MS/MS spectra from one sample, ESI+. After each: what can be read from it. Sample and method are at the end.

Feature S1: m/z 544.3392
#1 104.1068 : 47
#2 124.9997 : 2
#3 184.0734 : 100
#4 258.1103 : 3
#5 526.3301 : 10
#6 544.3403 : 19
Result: lysophosphatidylcholine; LPC 20:4; C28H50NO7P; [M+H]+. Retention 402 s.
Fragment ions: 104.1068 C5H14NO+; 184.0734 C5H15NO4P+; 526.3301 C28H49NO6P+ loss of H2O; 544.3403 precursor

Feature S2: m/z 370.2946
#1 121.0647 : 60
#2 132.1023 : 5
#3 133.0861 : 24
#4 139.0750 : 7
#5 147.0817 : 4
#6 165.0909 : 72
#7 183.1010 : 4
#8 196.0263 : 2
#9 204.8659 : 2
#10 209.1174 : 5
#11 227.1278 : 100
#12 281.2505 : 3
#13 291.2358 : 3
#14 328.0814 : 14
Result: Composition C21H40NO4+; not identified further. Class: Phenol ethers. Confidence 1.00. Retention 427 s.
Fragment ions: 121.0647 C8H9O+; 139.0750 C8H11O2+; 165.0909 C10H13O2+; 183.1010 C10H15O3+ loss of C11H25NO; 227.1278 C12H19O4+ loss of C9H21N

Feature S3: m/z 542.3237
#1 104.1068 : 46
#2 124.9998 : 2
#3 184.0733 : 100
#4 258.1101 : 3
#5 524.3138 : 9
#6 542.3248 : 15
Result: Level 3: LPC 20:5 | C28H48NO7P | [M+H]+. The chain is known only by its carbons and double bonds. Retention 353 s.
Fragment ions: 104.1068 C5H14NO+; 184.0733 C5H15NO4P+; 524.3138 C28H47NO6P+ loss of H2O; 542.3248 precursor

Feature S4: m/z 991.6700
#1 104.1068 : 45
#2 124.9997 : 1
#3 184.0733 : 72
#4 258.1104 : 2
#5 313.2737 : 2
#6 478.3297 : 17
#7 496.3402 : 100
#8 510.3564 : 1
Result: Composition C48H101N2O14P2+; not identified further. Class: Glycerophospholipids. Confidence 0.99. Retention 453 s.
Fragment ions: 104.1068 C5H14NO+; 184.0733 C5H15NO4P+

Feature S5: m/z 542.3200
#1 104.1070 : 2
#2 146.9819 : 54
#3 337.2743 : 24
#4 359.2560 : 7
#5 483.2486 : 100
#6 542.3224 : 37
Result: C26H50NNaO7P+; most likely C26H50NO7P as [M+Na]+. No structure assigned. Confidence 0.96. Retention 394 s.
Fragment ions: 146.9819 C2H5NaO4P+; 337.2743 C21H37O3+; 359.2560 C21H36NaO3+ loss of C5H14NO4P; 483.2486 C23H41NaO7P+ loss of C3H9N; 542.3224 precursor

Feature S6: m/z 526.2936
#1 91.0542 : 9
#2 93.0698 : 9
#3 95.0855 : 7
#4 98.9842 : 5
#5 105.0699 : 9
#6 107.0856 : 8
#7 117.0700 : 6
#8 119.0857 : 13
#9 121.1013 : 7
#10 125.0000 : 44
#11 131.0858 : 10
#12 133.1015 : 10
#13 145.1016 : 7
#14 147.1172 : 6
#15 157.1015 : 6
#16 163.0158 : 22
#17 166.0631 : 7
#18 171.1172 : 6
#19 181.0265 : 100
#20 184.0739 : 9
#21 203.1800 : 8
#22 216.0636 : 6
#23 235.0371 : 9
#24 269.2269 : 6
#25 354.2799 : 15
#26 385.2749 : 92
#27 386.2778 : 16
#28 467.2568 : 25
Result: Composition C27H45NO7P+; not identified further. Class: Glycerophospholipids. Confidence 1.00. Retention 399 s.
Fragment ions: 91.0542 C7H7+; 93.0698 C7H9+; 95.0855 C7H11+; 98.9842 H4O4P+; 105.0699 C8H9+; 107.0856 C8H11+; 117.0700 C9H9+; 119.0857 C9H11+; 121.1013 C9H13+; 125.0000 C2H6O4P+; 131.0858 C10H11+; 133.1015 C10H13+; 145.1016 C11H13+; 147.1172 C11H15+; 157.1015 C12H13+; 163.0158 C5H8O4P+; 166.0631 C5H13NO3P+; 171.1172 C13H15+; 181.0265 C5H10O5P+; 184.0739 C5H15NO4P+; 203.1800 C15H23+; 216.0636 C5H15NO6P+; 235.0371 C8H12O6P+; 269.2269 C20H29+; 354.2799 C24H36NO+ loss of C3H9O6P; 385.2749 C25H37O3+ loss of C2H8NO4P; 467.2568 C25H40O6P+ loss of C2H5NO

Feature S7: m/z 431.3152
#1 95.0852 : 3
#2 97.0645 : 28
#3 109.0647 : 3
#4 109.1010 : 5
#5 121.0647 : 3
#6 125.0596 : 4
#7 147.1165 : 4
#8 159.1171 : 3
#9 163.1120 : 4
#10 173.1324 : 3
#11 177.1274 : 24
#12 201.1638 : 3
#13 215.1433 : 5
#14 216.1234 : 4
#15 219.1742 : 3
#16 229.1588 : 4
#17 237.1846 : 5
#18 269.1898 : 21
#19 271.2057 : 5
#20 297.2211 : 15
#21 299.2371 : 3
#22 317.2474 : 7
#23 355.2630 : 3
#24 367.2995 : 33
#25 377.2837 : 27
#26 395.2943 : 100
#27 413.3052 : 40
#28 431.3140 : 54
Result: C27H42O4, [M+H]+: CC(CCCC(C)C1CCC2C3C(O)CC4=CC(=O)CCC4(C)C3CCC12C)C(=O)O or an isomer (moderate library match). Retention 232 s.
Fragment ions: 95.0852 C7H11+; 97.0645 C6H9O+; 109.1010 C8H13+; 125.0596 C7H9O2+; 147.1165 C11H15+; 159.1171 C12H15+; 163.1120 C11H15O+; 173.1324 C13H17+; 177.1274 C12H17O+; 201.1638 C15H21+; 215.1433 C15H19O+; 229.1588 C16H21O+; 237.1846 C15H25O2+ loss of C12H18O2; 269.1898 C19H25O+ loss of C8H18O3; 271.2057 C19H27O+ loss of C8H16O3; 297.2211 C21H29O+ loss of C6H14O3; 317.2474 C21H33O2+ loss of C6H10O2; 367.2995 C26H39O+ loss of CH2O2 + H2O; 377.2837 C27H37O+ loss of 3 H2O; 395.2943 C27H39O2+ loss of 2 H2O; 413.3052 C27H41O3+ loss of H2O; 431.3140 precursor

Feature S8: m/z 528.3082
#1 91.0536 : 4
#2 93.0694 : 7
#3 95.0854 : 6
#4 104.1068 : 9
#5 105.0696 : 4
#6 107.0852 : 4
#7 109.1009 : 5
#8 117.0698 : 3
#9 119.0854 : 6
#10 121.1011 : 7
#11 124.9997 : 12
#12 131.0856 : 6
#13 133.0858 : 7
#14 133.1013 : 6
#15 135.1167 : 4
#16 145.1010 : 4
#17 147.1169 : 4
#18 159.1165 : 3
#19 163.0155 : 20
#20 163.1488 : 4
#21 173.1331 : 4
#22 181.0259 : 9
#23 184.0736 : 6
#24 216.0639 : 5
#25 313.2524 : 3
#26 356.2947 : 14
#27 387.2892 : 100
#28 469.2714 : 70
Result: Composition C27H47NO7P+; not identified further. Class: Glycerophospholipids. Confidence 1.00. Retention 426 s.
Fragment ions: 93.0694 C7H9+; 95.0854 C7H11+; 104.1068 C5H14NO+; 105.0696 C8H9+; 109.1009 C8H13+; 119.0854 C9H11+; 121.1011 C9H13+; 124.9997 C2H6O4P+; 131.0856 C10H11+; 133.1013 C10H13+; 135.1167 C10H15+; 147.1169 C11H15+; 163.0155 C5H8O4P+; 163.1488 C12H19+; 181.0259 C5H10O5P+; 184.0736 C5H15NO4P+; 216.0639 C5H15NO6P+; 356.2947 C24H38NO+ loss of C3H9O6P; 387.2892 C25H39O3+ loss of C2H8NO4P; 469.2714 C25H42O6P+ loss of C2H5NO

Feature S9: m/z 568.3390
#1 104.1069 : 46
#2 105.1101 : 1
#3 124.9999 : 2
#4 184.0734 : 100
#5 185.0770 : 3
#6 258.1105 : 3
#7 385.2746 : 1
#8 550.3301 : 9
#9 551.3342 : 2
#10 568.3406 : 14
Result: [M+H]+ of LPC 22:6, C30H50NO7P (rule-based lipid annotation). Double-bond position and branching are not determined. Retention 386 s.
Fragment ions: 104.1069 C5H14NO+; 184.0734 C5H15NO4P+; 550.3301 C30H49NO6P+ loss of H2O; 568.3406 precursor

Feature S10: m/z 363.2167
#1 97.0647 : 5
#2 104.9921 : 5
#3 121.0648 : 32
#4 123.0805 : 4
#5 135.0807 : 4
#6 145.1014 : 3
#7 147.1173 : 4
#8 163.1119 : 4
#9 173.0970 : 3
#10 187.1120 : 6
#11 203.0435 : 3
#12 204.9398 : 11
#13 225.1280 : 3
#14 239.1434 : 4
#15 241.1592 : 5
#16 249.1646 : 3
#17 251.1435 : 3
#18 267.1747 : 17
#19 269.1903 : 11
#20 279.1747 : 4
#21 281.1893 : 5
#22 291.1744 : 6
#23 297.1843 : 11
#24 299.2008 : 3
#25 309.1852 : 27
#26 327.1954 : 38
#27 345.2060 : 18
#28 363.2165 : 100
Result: C21H30O5, seen as [M+H]+. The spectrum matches Hydrocortisone, CC12CCC(=O)C=C1CCC1C2C(O)CC2(C)C1CCC2(O)C(=O)CO (MSI level 2). No standard was run, so an isomer is possible. Compound class: Lipids and lipid-like molecules > Steroids and steroid derivatives. Retention 181 s.
Fragment ions: 97.0647 C6H9O+; 121.0648 C8H9O+; 123.0805 C8H11O+; 135.0807 C9H11O+; 145.1014 C11H13+; 147.1173 C11H15+; 163.1119 C11H15O+; 187.1120 C13H15O+ loss of C8H16O4; 241.1592 C17H21O+ loss of C4H10O4; 249.1646 C19H21+ loss of C2H10O5; 251.1435 C18H19O+ loss of C3H12O4; 267.1747 C19H23O+ loss of C2H8O4; 269.1903 C19H25O+ loss of C2H6O4; 279.1747 C20H23O+ loss of CH8O4; 281.1893 C20H25O+ loss of CH6O4; 291.1744 C21H23O+ loss of H8O4; 297.1843 C20H25O2+ loss of CH6O3; 299.2008 C20H27O2+ loss of CH2O2 + H2O; 309.1852 C21H25O2+ loss of 3 H2O; 327.1954 C21H27O3+ loss of 2 H2O; 345.2060 C21H29O4+ loss of H2O; 363.2165 precursor

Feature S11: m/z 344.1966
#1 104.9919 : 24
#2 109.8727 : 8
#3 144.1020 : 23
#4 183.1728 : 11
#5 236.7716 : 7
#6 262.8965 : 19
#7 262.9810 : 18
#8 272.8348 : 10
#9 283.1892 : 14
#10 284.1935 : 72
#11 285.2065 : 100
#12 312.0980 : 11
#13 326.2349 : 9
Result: No annotation. Retention 231 s.

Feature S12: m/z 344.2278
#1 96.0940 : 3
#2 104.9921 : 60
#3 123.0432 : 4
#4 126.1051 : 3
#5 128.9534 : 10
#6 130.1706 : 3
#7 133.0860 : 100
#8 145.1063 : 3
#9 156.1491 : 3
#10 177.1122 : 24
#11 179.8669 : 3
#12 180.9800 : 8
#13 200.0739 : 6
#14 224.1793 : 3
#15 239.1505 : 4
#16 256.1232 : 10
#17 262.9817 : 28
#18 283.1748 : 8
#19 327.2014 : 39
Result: heptaethylene glycol, OCCOCCOCCOCCOCCOCCOCCO; C14H30O8, [M+NH4]+. No standard was run. Confidence 0.92. Retention 149 s.
Fragment ions: 133.0860 C6H13O3+ from *CCOCCOCCO; 177.1122 C8H17O4+ from *CCOCCOCCOCCO; 283.1748 C12H27O7+ from *OCCOCCOCCOCCOCCOCCO; 327.2014 C14H31O8+ loss of NH3
Ranked candidates for C14H30O8 [M+NH4]+: 92% heptaethylene glycol, OCCOCCOCCOCCOCCOCCOCCO; 8% none of these

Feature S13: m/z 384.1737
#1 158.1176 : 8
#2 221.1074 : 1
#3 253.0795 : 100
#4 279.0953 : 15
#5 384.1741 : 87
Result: Quetiapine, OCCOCCN1CCN(C2=Nc3ccccc3Sc3ccccc32)CC1; C21H25N3O2S, [M+H]+. No standard was run. Confidence 0.93. Retention 223 s.
Fragment ions: 158.1176 C8H16NO2+; 253.0795 C15H13N2S+ loss of C6H13NO2; 279.0953 C17H15N2S+ loss of C4H11NO2; 384.1741 precursor
Ranked candidates for C21H25N3O2S [M+H]+: 93% Quetiapine, OCCOCCN1CCN(C2=Nc3ccccc3Sc3ccccc32)CC1; 7% none of these

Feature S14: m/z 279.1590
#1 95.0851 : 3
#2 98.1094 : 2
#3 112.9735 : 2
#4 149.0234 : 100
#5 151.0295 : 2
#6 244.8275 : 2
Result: C16H23O4+; most likely C16H22O4 as [M+H]+. No structure assigned. Class: Benzene and substituted derivatives. Confidence 0.95. Retention 230 s.
Fragment ions: 149.0234 C8H5O3+ loss of C8H18O
Ranked candidates for C16H22O4 [M+H]+: 30% Dibutyl phthalate, CCCCOC(=O)c1ccccc1C(=O)OCCCC; 8% Diisobutyl phthalate, CC(C)COC(=O)c1ccccc1C(=O)OCC(C)C; 5% Octyl hydrogen phthalate, CCCCCCCCOC(=O)c1ccccc1C(=O)O; 57% none of these

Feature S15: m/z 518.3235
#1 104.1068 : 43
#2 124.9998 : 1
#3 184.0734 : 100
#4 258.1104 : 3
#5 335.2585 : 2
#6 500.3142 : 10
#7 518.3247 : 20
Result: Fragments are those of a lysophosphatidylcholine. Mass fits LPC 18:3, C26H48NO7P, as [M+H]+. Retention 361 s.
Fragment ions: 104.1068 C5H14NO+; 184.0734 C5H15NO4P+; 500.3142 C26H47NO6P+ loss of H2O; 518.3247 precursor

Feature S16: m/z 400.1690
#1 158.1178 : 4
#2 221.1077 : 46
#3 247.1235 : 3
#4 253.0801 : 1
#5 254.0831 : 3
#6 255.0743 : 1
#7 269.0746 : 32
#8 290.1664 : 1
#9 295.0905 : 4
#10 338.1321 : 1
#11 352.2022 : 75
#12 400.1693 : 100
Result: Quetiapine Sulfoxide, C21H25N3O3S, [M+H]+, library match (level 2). SMILES C1CN(C2=Nc3ccccc3[S+]([O-])c3ccccc32)CCN1CCOCCO. Belongs to Organoheterocyclic compounds / Benzothiazepines. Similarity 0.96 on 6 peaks. Retention 173 s.
Fragment ions: 158.1178 C8H16NO2+; 221.1077 C15H13N2+ loss of C6H13NO3S; 269.0746 C15H13N2OS+ loss of C6H13NO2; 295.0905 C17H15N2OS+ loss of C4H11NO2; 352.2022 C21H26N3O2+ loss of OS; 400.1693 precursor

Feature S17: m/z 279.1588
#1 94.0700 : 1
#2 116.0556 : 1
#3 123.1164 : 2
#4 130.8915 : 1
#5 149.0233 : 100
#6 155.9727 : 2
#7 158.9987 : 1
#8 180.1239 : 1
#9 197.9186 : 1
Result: C16H23O4+; most likely C16H22O4 as [M+H]+. No structure assigned. Class: Benzene and substituted derivatives. Confidence 0.95. Retention 289 s.
Fragment ions: 149.0233 C8H5O3+ loss of C8H18O
Ranked candidates for C16H22O4 [M+H]+: 30% Dibutyl phthalate, CCCCOC(=O)c1ccccc1C(=O)OCCCC; 6% Diisobutyl phthalate, CC(C)COC(=O)c1ccccc1C(=O)OCC(C)C; 4% Octyl hydrogen phthalate, CCCCCCCCOC(=O)c1ccccc1C(=O)O; 60% none of these

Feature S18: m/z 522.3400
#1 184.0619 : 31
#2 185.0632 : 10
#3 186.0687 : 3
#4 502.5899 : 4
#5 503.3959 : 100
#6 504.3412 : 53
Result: Not annotated. Retention 406 s.

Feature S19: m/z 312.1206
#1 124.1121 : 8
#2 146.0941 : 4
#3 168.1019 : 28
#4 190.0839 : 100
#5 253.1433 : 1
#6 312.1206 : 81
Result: Benzoylecgonine, CN1C2CCC1C(C(=O)O)C(OC(=O)c1ccccc1)C2; C16H19NO4, [M+Na]+. No standard was run. Class: Benzene and substituted derivatives. Confidence 0.93. Retention 158 s.
Fragment ions: 124.1121 C8H14N+ loss of C8H5NaO4; 146.0941 C8H13NNa+ loss of C8H6O4; 168.1019 C9H14NO2+ from *C1CC2CCC(C1C(=O)O)N2C; 190.0839 C9H13NNaO2+ loss of C7H6O2; 312.1206 precursor
Ranked candidates for C16H19NO4 [M+Na]+: 93% Benzoylecgonine, CN1C2CCC1C(C(=O)O)C(OC(=O)c1ccccc1)C2; 7% none of these

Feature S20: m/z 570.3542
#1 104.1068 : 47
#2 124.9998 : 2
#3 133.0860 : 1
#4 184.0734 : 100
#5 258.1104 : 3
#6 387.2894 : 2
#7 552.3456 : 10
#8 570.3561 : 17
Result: LPC 22:5, C30H52NO7P, [M+H]+; lysophosphatidylcholine by its class-specific fragments. The chain is known only by its carbons and double bonds. Retention 410 s.
Fragment ions: 104.1068 C5H14NO+; 184.0734 C5H15NO4P+; 552.3456 C30H51NO6P+ loss of H2O; 570.3561 precursor

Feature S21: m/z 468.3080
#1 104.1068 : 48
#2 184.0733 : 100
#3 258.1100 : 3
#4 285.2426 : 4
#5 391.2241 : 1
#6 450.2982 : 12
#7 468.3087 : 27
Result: [M+H]+ of LPC 14:0, C22H46NO7P (rule-based lipid annotation). Retention 377 s.
Fragment ions: 104.1068 C5H14NO+; 184.0733 C5H15NO4P+; 450.2982 C22H45NO6P+ loss of H2O; 468.3087 precursor

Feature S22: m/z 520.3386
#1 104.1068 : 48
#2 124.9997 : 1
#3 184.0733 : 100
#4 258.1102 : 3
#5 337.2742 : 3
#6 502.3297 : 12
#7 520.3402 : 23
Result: LPC 18:2, C26H50NO7P, [M+H]+; lysophosphatidylcholine by its class-specific fragments. Double-bond position and branching are not determined. Retention 410 s.
Fragment ions: 104.1068 C5H14NO+; 184.0733 C5H15NO4P+; 502.3297 C26H49NO6P+ loss of H2O; 520.3402 precursor

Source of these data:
Acquired on: LTQ Velos ETD
Method: LC-MS/MS lipidomics, positive mode
Run type: pooled QC
Project: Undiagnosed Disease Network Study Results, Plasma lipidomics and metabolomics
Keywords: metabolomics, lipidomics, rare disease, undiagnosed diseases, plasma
